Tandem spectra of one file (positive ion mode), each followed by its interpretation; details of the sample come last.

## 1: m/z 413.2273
>60%: 87.0440 [C4H7O2+]
25-60%: 353.2068 [C18H29N2O5+ loss of C2H4O2]
5-25%: 88.0392 [C3H6NO2+] / 105.0545 [C4H9O3+] / 204.1381 [C13H18NO+] / 291.1696 [C16H23N2O3+] / 309.1801 [C16H25N2O4+]
<5%: 86.0964 / 107.0703 / 161.1320 / 202.1230 / 247.1440 / 395.2178
-> Likely formula C20H32N2O7 ([M+H]+, ion C20H33N2O7+). Class: Carboxylic acids and derivatives. Confidence 0.95. tR 3.3 min.

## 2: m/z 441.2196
>60%: 339.1886 [C15H28N2NaO5+] / 441.2199 [C19H34N2NaO8+ precursor]
25-60%: 336.1774 [C16H27NNaO5+]
5-25%: 317.2065 [C15H29N2O5+]
<5%: 88.0392 / 99.0439 / 113.0596 / 250.1406 / 255.1699 / 277.1514
-> Likely formula C19H34N2O8 ([M+Na]+, ion C19H34N2NaO8+). Confidence 0.96. tR 3.3 min.

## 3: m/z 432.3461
>60%: 432.3465 [C27H46NO3+ precursor]
25-60%: 414.3359 [C27H44NO2+ loss of H2O]
5-25%: 162.1275 [C11H16N+]
<5%: 95.0853 / 98.0963 / 112.1119 / 126.1276 / 140.1067 [C8H14NO+] / 161.1324 / 166.1219 / 215.1792 / 255.2100 / 271.2039 / 273.2207 [C19H29O+] / 396.3254 [C27H42NO+ loss of 2 H2O]
-> Likely formula C27H45NO3 ([M+H]+, ion C27H46NO3+). Class: Steroids and steroid derivatives. Confidence 0.95. tR 3.4 min.

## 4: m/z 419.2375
>60%: 129.0544 [C6H9O3+]
25-60%: 255.1698 [C13H23N2O3+]
5-25%: 88.0393 [C3H6NO2+] / 168.1381 [C10H18NO+] / 273.1803 [C13H25N2O4+] / 317.2064 [C15H29N2O5+]
<5%: 85.0284 / 87.0440 / 98.0962 / 99.0441 / 112.0755 / 120.0808 / 126.0912 / 185.1646 / 212.1641 / 229.1540 / 229.1898 / 311.1356 / 347.1129 / 357.2020 [C17H29N2O6+ loss of C2H6O2] / 401.2296 / 419.2404 [C19H35N2O8+ precursor]
-> Likely formula C19H34N2O8 ([M+H]+, ion C19H35N2O8+). Confidence 0.97. tR 3.4 min.

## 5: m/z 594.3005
>60%: 99.0438 [C5H7O2+] / 407.2169 [C21H31N2O6+]
25-60%: 88.0392 [C3H6NO2+] / 128.0703 [C6H10NO2+] / 232.1175 [C10H18NO5+] / 291.1694 [C16H23N2O3+] / 594.3010 [C29H44N3O10+ precursor]
5-25%: 335.1956 [C18H27N2O4+] / 478.2538 [C24H36N3O7+]
<5%: 87.0440 [C4H7O2+] / 100.0755 / 117.0543 / 142.0860 / 186.1120 / 204.1378 / 309.1798 / 548.2960
-> Likely formula C29H43N3O10 ([M+H]+, ion C29H44N3O10+). Class: Carboxylic acids and derivatives. This ion alone may not settle the call. Confidence 0.91. tR 3.4 min.

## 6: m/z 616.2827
>60%: 616.2823 [C29H43N3NaO10+ precursor]
25-60%: 429.1990 [C21H30N2NaO6+] / 501.2199
5-25%: 88.0392 [C3H6NO2+] / 99.0439 [C5H7O2+] / 210.0733 [C8H13NNaO4+] / 341.1830 [C18H26N2NaO3+] / 357.1781 [C18H26N2NaO4+] / 544.2615 [C26H39N3NaO8+ loss of C3H4O2]
<5%: 121.0646 / 287.1722 [C15H24N2NaO2+] / 291.1697 [C16H23N2O3+] / 313.1521 [C16H22N2NaO3+] / 335.1959 [C18H27N2O4+] / 353.2062 [C18H29N2O5+] / 359.1934 [C18H28N2NaO4+] / 375.1888 [C18H28N2NaO5+] / 385.2115 / 393.1997 / 403.1807 / 407.2171 / 447.2094 [C21H32N2NaO7+]
-> Likely formula C29H43N3O10 ([M+Na]+, ion C29H43N3NaO10+). Class: Carboxylic acids and derivatives. Confidence 0.98. tR 3.4 min.

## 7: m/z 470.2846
>60%: 99.0439 [C5H7O2+]
25-60%: 309.1799 [C16H25N2O4+] / 353.2067 [C18H29N2O5+]
5-25%: 88.0392 [C3H6NO2+] / 117.0544 [C5H9O3+] / 204.1380 [C13H18NO+] / 291.1696 [C16H23N2O3+]
<5%: 100.0472 / 107.0701 / 161.1321 / 202.1221 / 247.1434 / 292.1728 / 310.1830 / 354.2104 / 363.1909 / 407.2172 / 425.2277
-> Likely formula C23H36N2O7 ([M+NH4]+, ion C23H40N3O7+). Class: Carboxylic acids and derivatives. Confidence 0.96. tR 3.5 min.

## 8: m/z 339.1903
>60%: 99.0438 [C5H7O2+]
5-25%: 117.0544 [C5H9O3+] / 250.1431 [C14H20NO3+ loss of C3H7NO2]
<5%: 88.0390 / 159.1163 / 160.1201 / 161.1230 / 293.1767 / 322.1637
-> Best formula C17H26N2O5 as [M+H]+; not identified further. tR 3.5 min.

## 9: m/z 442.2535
>60%: 99.0438 [C5H7O2+]
5-25%: 204.1378 [C13H18NO+] / 291.1693 [C16H23N2O3+] / 309.1796 [C16H25N2O4+] / 353.2063 [C18H29N2O5+ loss of C3H7NO2]
<5%: 88.0391 / 107.0699 / 117.0543 [C5H9O3+] / 161.1320 / 363.1905 / 407.2165
-> Likely formula C21H32N2O7 ([M+NH4]+, ion C21H36N3O7+). Class: Carboxylic acids and derivatives. Confidence 0.97. tR 3.6 min.

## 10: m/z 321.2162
>60%: 275.1746 [C16H23N2O2+ loss of C2H6O]
25-60%: 161.1322 [C12H17+] / 321.2168 [C18H29N2O3+ precursor]
5-25%: 81.0699 [C6H9+] / 105.0697 [C8H9+] / 119.0852 [C9H11+] / 133.1008 [C10H13+]
<5%: 79.0535 / 84.0435 / 91.0540 / 93.0688 / 95.0854 / 102.0538 / 110.0600 / 147.1154 / 232.1691 / 288.1019 / 293.1849
-> Likely formula C18H28N2O3 ([M+H]+, ion C18H29N2O3+). Confidence 0.79. tR 3.6 min.
Structure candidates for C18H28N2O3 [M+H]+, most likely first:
  CCOC(=O)C1CCCCC12N1CC3(C)CN2CC(C)(C1)C3=O, p=0.13
  none of these, p=0.87

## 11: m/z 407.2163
>60%: 407.2169 [C21H31N2O6+ precursor]
25-60%: 88.0392 [C3H6NO2+] / 99.0438 [C5H7O2+]
5-25%: 291.1693 [C16H23N2O3+] / 335.1956 [C18H27N2O4+ loss of C3H4O2]
<5%: 81.0699 / 105.0697 / 117.0544 [C5H9O3+] / 133.1007 / 161.1320 / 204.1387 / 248.1638 [C15H22NO2+] / 353.2067
-> Likely formula C21H30N2O6 ([M+H]+, ion C21H31N2O6+). Confidence 0.96. tR 3.7 min.

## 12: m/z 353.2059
>60%: 353.2063 [C18H29N2O5+ precursor]
25-60%: 88.0391 [C3H6NO2+] / 107.0700 [C4H11O3+]
5-25%: 89.0595 / 161.1321 [C12H17+] / 291.1693 [C16H23N2O3+ loss of C2H6O2]
<5%: 79.0542 / 81.0698 / 91.0540 / 100.0389 / 105.0697 / 118.0495 / 119.0852 [C9H11+] / 133.1008 [C10H13+] / 144.0652 / 147.1164 / 159.1163 / 204.1379 [C13H18NO+] / 236.1638 / 265.1902 / 309.1797 [C16H25N2O4+ loss of C2H4O]
-> Ion formula C18H29N2O5+; adduct and structure open. Confidence 0.99. tR 3.7 min.

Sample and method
Source: Homo sapiens
Mass spectrometer: Q Exactive
This injection: clinical group: no disease reported; material: tooth powder; extract: methanol-water (1:1); method: C18 reverse phase, ESI positive, Q Exactive
Title: phase2 1000 teeth
